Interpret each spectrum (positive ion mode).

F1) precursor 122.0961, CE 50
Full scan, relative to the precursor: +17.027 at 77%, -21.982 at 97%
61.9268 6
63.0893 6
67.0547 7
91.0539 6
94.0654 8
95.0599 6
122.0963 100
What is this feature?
Ion C8H12N+, likely [M+H]+ of C8H11N; structure open. Estimated probability 0.95. tR 1.8 min.
Peak formulas, by exact mass: 122.0963 C8H12N+ precursor; 94.0654 C6H8N+ (loss of C2H4); 91.0539 C7H7+ (loss of CH5N); 67.0547 C5H7+ (loss of C3H5N)
Structure candidates for C8H11N [M+H]+, most likely first: N-ethylaniline, CCNc1ccccc1 (43%); 4-ethylaniline, CCc1ccc(N)cc1 (7%); 8-azatetracyclo[4.3.0.02,5.07,9]nonane, C1CC2C1C1C3NC3C21 (3%); other (47%)

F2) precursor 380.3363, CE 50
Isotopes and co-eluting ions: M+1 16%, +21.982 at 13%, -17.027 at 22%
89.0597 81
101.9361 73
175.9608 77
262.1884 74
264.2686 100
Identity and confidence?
Unknown. tR 2.1 min.

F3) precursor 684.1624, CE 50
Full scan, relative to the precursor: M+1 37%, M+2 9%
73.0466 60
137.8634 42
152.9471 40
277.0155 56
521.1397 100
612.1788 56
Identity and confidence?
No annotation. tR 3.1 min.

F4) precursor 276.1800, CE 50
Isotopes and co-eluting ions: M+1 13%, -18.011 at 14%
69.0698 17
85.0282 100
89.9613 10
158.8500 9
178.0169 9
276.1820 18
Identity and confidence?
Ion formula C13H26NO5+; adduct and structure open. Estimated probability 0.93. tR 3.1 min.
Peak formulas, by exact mass: 276.1820 C13H26NO5+ precursor; 85.0282 C4H5O2+; 69.0698 C5H9+

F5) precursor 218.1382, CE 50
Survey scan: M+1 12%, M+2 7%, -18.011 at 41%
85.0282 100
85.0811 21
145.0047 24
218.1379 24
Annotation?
Ion formula C10H20NO4+; adduct and structure open. Estimated probability 0.98. tR 4.5 min.
Peak formulas, by exact mass: 218.1379 C10H20NO4+ precursor; 85.0282 C4H5O2+

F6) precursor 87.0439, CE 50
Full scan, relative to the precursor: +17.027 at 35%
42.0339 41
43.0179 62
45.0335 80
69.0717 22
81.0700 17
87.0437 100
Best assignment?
Ion formula C4H7O2+; adduct and structure open. Estimated probability 0.99. tR 6.4 min.
Peak formulas, by exact mass: 87.0437 C4H7O2+ precursor; 45.0335 C2H5O+ (loss of C2H2O); 43.0179 C2H3O+ (loss of C2H4O)

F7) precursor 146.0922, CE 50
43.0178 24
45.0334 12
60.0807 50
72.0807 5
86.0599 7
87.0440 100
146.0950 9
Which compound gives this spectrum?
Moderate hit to 4-guanidinobutanoic acid, N=C(N)NCCCC(=O)O; C5H11N3O2 as [M+H]+. The formula is firmer than the structure. Compound class: Organic acids and derivatives > Carboxylic acids and derivatives. tR 6.6 min.
Peak formulas, by exact mass: 87.0440 C4H7O2+ (loss of CH5N3); 86.0599 C4H8NO+ (loss of CH4N2O); 72.0807 C4H10N+ (loss of CH2N2O2); 45.0334 C2H5O+; 43.0178 C2H3O+

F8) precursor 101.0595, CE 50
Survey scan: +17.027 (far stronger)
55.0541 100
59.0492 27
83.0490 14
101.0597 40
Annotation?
Ion C5H9O2+, likely [M+H]+ of C5H8O2; structure open. Class: Lactones. Estimated probability 0.96. tR 6.9 min.
Peak formulas, by exact mass: 101.0597 C5H9O2+ precursor; 83.0490 C5H7O+ (loss of H2O); 59.0492 C3H7O+ (loss of C2H2O); 55.0541 C4H7+ (loss of CH2O2)
Structure candidates for C5H8O2 [M+H]+, most likely first: 5-valerolactone, O=C1CCCCO1 (47%); pent-2-enoic acid, CCC=CC(=O)O (9%); 4-ethyloxetan-2-one, CCC1CC(=O)O1 (5%); other (39%)

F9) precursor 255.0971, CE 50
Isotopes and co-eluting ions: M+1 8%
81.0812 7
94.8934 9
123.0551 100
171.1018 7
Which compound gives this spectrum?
Ion formula C11H15N2O5+; adduct and structure open. Estimated probability 0.95. tR 7.4 min.
Peak formulas, by exact mass: 171.1018 C9H15O3+ (loss of C2N2O2); 123.0551 C6H7N2O+

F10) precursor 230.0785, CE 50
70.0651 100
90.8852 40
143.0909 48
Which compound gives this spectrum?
Ion formula C8H17KNO4+; adduct and structure open. Another ion of the same compound would help confirm this. Estimated probability 0.98. tR 8.0 min.
Peak formulas, by exact mass: 70.0651 C4H8N+

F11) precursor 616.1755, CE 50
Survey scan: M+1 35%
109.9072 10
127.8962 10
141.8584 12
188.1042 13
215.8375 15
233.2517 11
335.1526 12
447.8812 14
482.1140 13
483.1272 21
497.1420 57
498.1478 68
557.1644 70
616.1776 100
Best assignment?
No confident match or formula. tR 8.1 min.

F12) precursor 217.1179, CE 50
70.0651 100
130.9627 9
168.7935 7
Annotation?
Ion formula C9H17N2O4+; adduct and structure open. Class: Carboxylic acids and derivatives. Estimated probability 1.00. tR 9.2 min.
Peak formulas, by exact mass: 70.0651 C4H8N+
Structure candidates for C9H16N2O4 [M+H]+, most likely first: 2,5-Bis(acetylamino)pentanoic acid, CC(=O)NCCCC(NC(C)=O)C(=O)O (31%); other (69%)

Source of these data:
Acquired on: Thermo Orbitrap Exploris 240
Run type: pooled QC
This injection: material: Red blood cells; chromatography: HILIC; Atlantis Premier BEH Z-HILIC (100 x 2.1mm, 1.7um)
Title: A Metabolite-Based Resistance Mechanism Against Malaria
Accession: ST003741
